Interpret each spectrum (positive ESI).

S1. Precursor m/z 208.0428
strong (>30%): 190.0321 [C10H8NOS+ (H2O lost)]
medium (5-30%): 148.0216 [C8H6NS+ (C2H4O2 lost)] 162.0372 [C9H8NS+ (CH2O2 lost)] 208.0427 [precursor]
Interpretation: Ion C10H10NO2S+, likely [M+H]+ of C10H9NO2S; structure open. RT 5.4 min.

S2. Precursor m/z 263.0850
strong (>30%): 108.0811 [C7H10N+ (C6H5NO2S lost)] 111.0808 [C7H11O+ (C6H4N2OS lost)] 128.1073 134.0601 [C8H8NO+ (C5H7NOS lost)] 138.0373 [C7H8NS+ (C6H7NO2 lost)] 139.0754 [C8H11O2+ (C5H4N2S lost)] 156.1021 246.1490 263.0849 [precursor]
medium (5-30%): 83.0860 [C6H11+ (C7H4N2O2S lost)]
Interpretation: Ion formula probably C13H15N2O2S+. RT 5.5 min.

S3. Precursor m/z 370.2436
strong (>30%): 89.0602 [C4H9O2+] 103.0393 [C4H7O3+]
medium (5-30%): 57.0706 [C4H9+] 59.0498 [C3H7O+] 87.0445 [C4H7O2+] 101.0965 [C6H13O+] 103.0757 [C5H11O2+] 133.0860 [C6H13O3+] 145.1224 [C8H17O2+] 147.1016 [C7H15O3+]
Interpretation: Ion C16H36NO8+, likely [M+NH4]+ of C16H32O8; structure open. RT 5.5 min.
Possible structures for C16H32O8 [M+NH4]+ (probability): CCCCOCCOCCOCCOCCOCCOCC(=O)O, p=43%; none of these, p=57%

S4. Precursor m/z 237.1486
strong (>30%): 191.1430 [C13H19O+ (CH2O2 lost)] 237.1484 [precursor]
medium (5-30%): 67.0549 [C5H7+ (C9H14O3 lost)] 79.0548 [C6H7+ (C8H14O3 lost)] 93.0703 [C7H9+ (C7H12O3 lost)] 95.0496 [C6H7O+ (C8H14O2 lost)] 107.0495 [C7H7O+ (C7H14O2 lost)] 121.0650 [C8H9O+ (C6H12O2 lost)] 195.1380 [C12H19O2+ (C2H2O lost)] 219.1380 [C14H19O2+ (H2O lost)]
Interpretation: Composition C14H21O3+; not identified further. RT 5.5 min.

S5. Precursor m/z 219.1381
strong (>30%): 79.0548 [C6H7+ (C8H12O2 lost)] 219.1379 [precursor]
medium (5-30%): 93.0704 [C7H9+ (C7H10O2 lost)] 97.0653 [C6H9O+ (C8H10O lost)] 107.0859 [C8H11+ (C6H8O2 lost)] 121.0650 [C8H9O+ (C6H10O lost)] 131.0856 [C10H11+ (C4H8O2 lost)] 159.1169 [C12H15+ (C2H4O2 lost)] 173.1325 [C13H17+ (CH2O2 lost)] 191.1431 [C13H19O+ (CO lost)]
Interpretation: Composition C14H19O2+; not identified further. May be an in-source fragment of S4. RT 5.5 min.

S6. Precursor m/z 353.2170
strong (>30%): 57.0706 [C4H9+] 74.9905 89.0602 [C4H9O2+] 103.0394 [C4H7O3+] 147.0474
medium (5-30%): 59.0499 [C3H7O+] 87.0446 [C4H7O2+] 101.0965 [C6H13O+] 103.0219 103.0757 [C5H11O2+]
Interpretation: Ion C16H33O8+, likely [M+H]+ of C16H32O8; structure open. RT 5.5 min.
Possible structures for C16H32O8 [M+H]+ (probability): CCCCOCCOCCOCCOCCOCCOCC(=O)O, p=53%; none of these, p=47%

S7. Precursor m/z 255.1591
strong (>30%): 81.0341 [C5H5O+ (C9H18O3 lost)] 95.0860 [C7H11+ (C7H12O4 lost)] 99.0809 [C6H11O+ (C8H12O3 lost)] 109.1015 [C8H13+ (C6H10O4 lost)] 151.1118 [C10H15O+ (C4H8O3 lost)] 155.1067 [C9H15O2+ (C5H8O2 lost)] 191.1431 [C13H19O+ (CH2O2 + H2O lost)] 195.1380 [C12H19O2+ (C2H4O2 lost)] 219.1380 [C14H19O2+ (2 H2O lost)] 237.1485 [C14H21O3+ (H2O lost)]
Interpretation: Composition C14H23O4+; not identified further. RT 5.5 min.

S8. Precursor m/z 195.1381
strong (>30%): 69.0705 [C5H9+ (C7H10O2 lost)] 81.0341 [C5H5O+ (C7H14O lost)] 81.0704 [C6H9+ (C6H10O2 lost)] 83.0497 [C5H7O+ (C7H12O lost)] 93.0704 [C7H9+ (C5H10O2 lost)] 95.0497 [C6H7O+ (C6H12O lost)] 135.1170 [C10H15+ (C2H4O2 lost)] 137.0961 [C9H13O+ (C3H6O lost)] 153.1276 [C10H17O+ (C2H2O lost)] 195.1354
Interpretation: Composition C12H19O2+; not identified further. Co-elutes with S7, which gives this ion as a fragment: possibly formed in the source. RT 5.5 min.

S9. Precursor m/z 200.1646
strong (>30%): 95.0860 [C7H11+ (C4H11NO2 lost)] 109.1015 [C8H13+ (C3H9NO2 lost)] 155.1067 [C9H15O2+ (C2H7N lost)]
medium (5-30%): 67.0549 [C5H7+ (C6H15NO2 lost)] 85.0289 [C4H5O2+ (C7H17N lost)] 93.0704 [C7H9+ (C4H13NO2 lost)] 112.0760 [C6H10NO+ (C5H12O lost)] 119.0858 [C9H11+ (C2H11NO2 lost)] 137.0962 [C9H13O+ (C2H9NO lost)] 182.1539 [C11H20NO+ (H2O lost)]
Interpretation: Composition C11H22NO2+; not identified further. RT 5.5 min.

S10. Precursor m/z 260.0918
strong (>30%): 81.0341 [C5H5O+ (C9H9NO3 lost)] 134.0601 [C8H8NO+ (C6H6O3 lost)] 142.0861 153.0183 [C7H5O4+ (C7H9N lost)] 186.0915 [C12H12NO+ (C2H2O3 lost)] 214.0863 [C13H12NO2+ (CH2O2 lost)] 260.0918 [precursor]
medium (5-30%): 106.0654 [C7H8N+ (C7H6O4 lost)] 171.0297 197.0149
Interpretation: Ion C14H14NO4+, likely [M+H]+ of C14H13NO4; structure open. Likely class: Benzene and substituted derivatives. RT 5.5 min.
Possible structures for C14H13NO4 [M+H]+ (probability): 2-[5-[(4-methylphenyl)carbamoyl]furan-2-yl]acetic acid, Cc1ccc(NC(=O)c2ccc(CC(=O)O)o2)cc1, p=15%; 3,4,5-trihydroxy-N-(4-methylphenyl)benzamide, Cc1ccc(NC(=O)c2cc(O)c(O)c(O)c2)cc1, p=6%; none of these, p=79%

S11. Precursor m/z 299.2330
strong (>30%): 86.0970 [C5H12N+] 226.1802 [C13H24NO2+ (C3H7NO lost)] 299.2330 [precursor]
medium (5-30%): 95.0861 [C7H11+] 112.0759 [C6H10NO+ (C10H21NO2 lost)] 151.0753 [C9H11O2+ (C7H20N2O lost)] 159.1017 [C8H15O3+ (C8H16N2 lost)] 186.1489 [C10H20NO2+ (C6H11NO lost)] 236.1651 [C14H22NO2+ (C2H9NO lost)] 281.2224 [C16H29N2O2+ (H2O lost)]
Interpretation: Ion C16H31N2O3+, likely [M+H]+ of C16H30N2O3; structure open. RT 5.6 min.

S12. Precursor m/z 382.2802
strong (>30%): 59.0499 [C3H7O+]
medium (5-30%): 57.0342 [C3H5O+] 74.0971 97.0653 [C6H9O+] 115.0757 [C6H11O2+] 117.0913 [C6H13O2+] 215.0850
weak (<5%): 175.1334
Interpretation: Ion C18H40NO7+, likely [M+NH4]+ of C18H36O7; structure open. Likely class: Organooxygen compounds. RT 5.6 min.

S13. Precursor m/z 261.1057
strong (>30%): 244.1029 [C14H16N2S+•]
medium (5-30%): 154.0322 [C7H8NOS+ (C7H9N lost)] 212.1309 261.1057 [precursor]
weak (<5%): 138.0373 211.1232 229.0794
Interpretation: Ion formula probably C14H17N2OS+. RT 5.6 min.
Possible structures for C14H16N2OS [M+H]+ (probability): 4-(4-amino-3-methylphenyl)sulfinyl-2-methylaniline, Cc1cc(S(=O)c2ccc(N)c(C)c2)ccc1N, p=39%; N-methyl-4-[4-(methylamino)phenyl]sulfinylaniline, CNc1ccc(S(=O)c2ccc(NC)cc2)cc1, p=11%; 4-(4-amino-2-methylphenyl)sulfinyl-3-methylaniline, Cc1cc(N)ccc1S(=O)c1ccc(N)cc1C, p=5%; none of these, p=45%

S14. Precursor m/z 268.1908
strong (>30%): 168.1384 [C10H18NO+ (C5H8O2 lost)] 183.1211 196.1333 [C11H18NO2+ (C4H8O lost)]
medium (5-30%): 72.0450 [C3H6NO+ (C12H20O2 lost)] 86.0970 [C5H12N+ (C10H14O3 lost)] 112.0761 [C6H10NO+ (C9H16O2 lost)] 154.1227 [C9H16NO+ (C6H10O2 lost)] 155.1263 182.1176 [C10H16NO2+ (C5H10O lost)] 268.1873
Interpretation: Composition C15H26NO3+; not identified further. RT 5.6 min.

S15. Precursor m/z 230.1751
strong (>30%): 72.0450 [C3H6NO+ (C9H18O2 lost)] 184.1696 [C11H22NO+ (CH2O2 lost)] 212.1645 [C12H22NO2+ (H2O lost)]
medium (5-30%): 83.0861 [C6H11+ (C6H13NO3 lost)] 114.0917 [C6H12NO+ (C6H12O2 lost)] 121.1014 [C9H13+ (C3H11NO3 lost)] 148.0394
weak (<5%): 55.0549 128.1071 [C7H14NO+ (C5H10O2 lost)] 149.0962
Interpretation: Ion C12H24NO3+, likely [M+H]+ of C12H23NO3; structure open. Likely class: Fatty Acyls. RT 5.6 min.
Possible structures for C12H23NO3 [M+H]+ (probability): 10-(dimethylamino)-10-oxodecanoic acid, CN(C)C(=O)CCCCCCCCC(=O)O (in silico), p=20%; none of these, p=80%

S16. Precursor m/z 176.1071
strong (>30%): 134.0965 [C9H12N+ (C2H2O lost)] 176.1069 [precursor]
medium (5-30%): 146.0965 [C10H12N+ (CH2O lost)] 158.0964 [C11H12N+ (H2O lost)]
weak (<5%): 104.0498 118.0654 119.0732 131.0732 132.0809 [C9H10N+ (C2H4O lost)] 133.0888
Interpretation: Ion C11H14NO+, likely [M+H]+ of C11H13NO; structure open. RT 5.7 min.

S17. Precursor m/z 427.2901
strong (>30%): 89.0602 [C4H9O2+]
medium (5-30%): 55.0551 [C4H7+] 57.0705 [C4H9+] 73.0653 [C4H9O+] 74.0971 83.0859 [C6H11+] 101.0967 [C6H13O+] 131.0710 [C6H11O3+] 133.0862 [C6H13O3+]
weak (<5%): 59.0500 [C3H7O+]
Interpretation: Ion C20H43O9+, likely [M+H]+ of C20H42O9; structure open. Likely class: Organooxygen compounds. RT 5.7 min.
Possible structures for C20H42O9 [M+H]+ (probability): CCCCOCCOCCOCCOCCOCCOCCOCCOCCO, p=48%; none of these, p=52%

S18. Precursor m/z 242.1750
strong (>30%): 86.0969 [C5H12N+ (C8H12O3 lost)] 224.1644 [C13H22NO2+ (H2O lost)]
medium (5-30%): 84.0813 [C5H10N+ (C8H14O3 lost)] 111.0807 [C7H11O+ (C6H13NO2 lost)] 112.0760 [C6H10NO+ (C7H14O2 lost)] 139.0754 [C8H11O2+ (C5H13NO lost)] 196.1696 [C12H22NO+ (CH2O2 lost)] 242.1753 [precursor]
weak (<5%): 69.0705 83.0861
Interpretation: Ion C13H24NO3+, likely [M+H]+ of C13H23NO3; structure open. RT 5.7 min.
Possible structures for C13H23NO3 [M+H]+ (probability): O=C(O)CCCCCCC(=O)N1CCCCC1 (in silico), p=19%; none of these, p=81%

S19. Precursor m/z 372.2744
strong (>30%): 109.0651 [C7H9O+] 210.1853 [C13H24NO+ (C7H14O4 lost)]
medium (5-30%): 72.0450 [C3H6NO+] 74.0970 [C4H12N+] 81.0705 [C6H9+] 123.0807 [C8H11O+] 291.1958 [C18H27O3+ (C2H11NO2 lost)] 318.2430 [C20H32NO2+ (3 H2O lost)] 336.2535 [C20H34NO3+ (2 H2O lost)] 372.2747 [precursor]
Interpretation: Composition C20H38NO5+; not identified further. RT 5.7 min.

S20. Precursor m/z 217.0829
strong (>30%): 128.0530 [C6H10NS+ (C3H7NS lost)] 131.9937 [C4H6NS2+ (C5H11N lost)] 172.0249 [C7H10NS2+ (C2H7N lost)] 217.0829 [precursor]
medium (5-30%): 88.0221 [C3H6NS+ (C6H11NS lost)]
Interpretation: Ion C9H17N2S2+, likely [M+H]+ of C9H16N2S2; structure open. RT 5.7 min.
Possible structures for C9H16N2S2 [M+H]+ (probability): CN(C)C(=S)C(=S)N1CCCCC1 (in silico), p=10%; none of these, p=90%

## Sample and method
Instrument: Q Exactive HF
Preparation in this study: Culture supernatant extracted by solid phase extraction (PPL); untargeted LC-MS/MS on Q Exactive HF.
Extract: solid phase extraction (PPL)
Material: culture supernatant
Data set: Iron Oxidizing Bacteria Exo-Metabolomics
